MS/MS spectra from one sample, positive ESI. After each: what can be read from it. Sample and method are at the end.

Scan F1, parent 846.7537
{"peaks": [[846.750, 100, "precursor"], [844.051, 2], [829.726, 14, "C53H97O6+"], [811.712, 2], [601.518, 30, "C39H69O4+"], [577.518, 1], [575.501, 63, "C37H67O4+"], [573.486, 54, "C37H65O4+"], [549.486, 56, "C35H65O4+"], [547.471, 34, "C35H63O4+"], [263.236, 3, "C18H31O+"]]}
Assignment: triacylglycerol; TG 50:3; C53H96O6; [M+NH4]+. Retention time: 610 s.

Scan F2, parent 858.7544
{"peaks": [[858.753, 100, "precursor"], [841.726, 14, "C54H97O6+"], [823.730, 1], [603.531, 2, "C39H71O4+"], [601.519, 2, "C39H69O4+"], [599.502, 24, "C39H67O4+"], [587.501, 6, "C38H67O4+"], [585.485, 5, "C38H65O4+"], [575.504, 5, "C37H67O4+"], [573.484, 6, "C37H65O4+"], [563.502, 3, "C36H67O4+"], [561.486, 41, "C36H65O4+"], [559.470, 4, "C36H63O4+"], [263.234, 1]]}
Assignment: [M+NH4]+ of TG 51:4, C54H96O6 (rule-based lipid annotation). Retention time: 608 s.

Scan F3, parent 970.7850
{"peaks": [[970.783, 100, "precursor"], [967.686, 4], [953.759, 22, "C63H101O6+"], [935.746, 2, "C63H99O5+"], [697.514, 3, "C47H69O4+"], [673.516, 4, "C45H69O4+"], [671.502, 13, "C45H67O4+"], [651.535, 4, "C43H71O4+"], [649.516, 39, "C43H69O4+"], [647.501, 6, "C43H67O4+"], [627.533, 2, "C41H71O4+"], [625.516, 42, "C41H69O4+"], [623.501, 15, "C41H67O4+"], [385.272, 2, "C25H37O3+"], [339.288, 11, "C21H39O3+"], [337.273, 3, "C21H37O3+"], [313.255, 2], [311.236, 4, "C22H31O+"], [293.226, 2, "C22H29+"], [287.236, 3, "C20H31O+"], [269.226, 4, "C20H29+"], [203.178, 3, "C15H23+"]]}
Assignment: Level 3: TG 60:11 | C63H100O6 | [M+NH4]+. Only the total of carbons and double bonds is known. Retention time: 607 s.

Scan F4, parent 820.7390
{"peaks": [[820.736, 100, "precursor"], [818.122, 1], [803.712, 2, "C51H95O6+"], [603.534, 5, "C39H71O4+"], [577.516, 5, "C37H69O4+"], [575.501, 41, "C37H67O4+"], [549.486, 25, "C35H65O4+"], [547.470, 47, "C35H63O4+"], [523.470, 33, "C33H63O4+"], [521.454, 18, "C33H61O4+"], [263.236, 1]]}
Assignment: triacylglycerol; TG 48:2; C51H94O6; [M+NH4]+. Retention time: 610 s.

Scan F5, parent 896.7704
{"peaks": [[896.768, 100, "precursor"], [893.906, 4], [879.742, 61, "C57H99O6+"], [861.733, 10, "C57H97O5+"], [625.520, 5, "C41H69O4+"], [623.503, 6, "C41H67O4+"], [615.497, 2], [603.531, 4, "C39H71O4+"], [601.517, 53, "C39H69O4+"], [599.501, 61, "C39H67O4+"], [597.487, 46, "C39H65O4+"], [575.502, 7, "C37H67O4+"], [573.486, 6, "C37H65O4+"], [523.450, 1], [339.289, 4, "C21H39O3+"], [337.274, 5, "C21H37O3+"], [317.249, 2], [265.253, 1], [263.236, 3, "C18H31O+"], [261.221, 6, "C18H29O+"], [245.226, 1], [243.210, 3, "C18H27+"]]}
Assignment: Lipid: TG 54:6 (C57H98O6, [M+NH4]+). Sum composition; the individual chains are not resolved. Retention time: 608 s.

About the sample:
Organism: Mus musculus
Study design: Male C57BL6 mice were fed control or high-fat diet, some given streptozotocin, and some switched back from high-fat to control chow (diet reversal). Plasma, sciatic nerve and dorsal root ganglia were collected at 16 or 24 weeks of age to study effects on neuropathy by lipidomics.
Material: plasma
Time: 16 weeks of age
Treatment: high-fat diet
Strain: C57BL/6
Data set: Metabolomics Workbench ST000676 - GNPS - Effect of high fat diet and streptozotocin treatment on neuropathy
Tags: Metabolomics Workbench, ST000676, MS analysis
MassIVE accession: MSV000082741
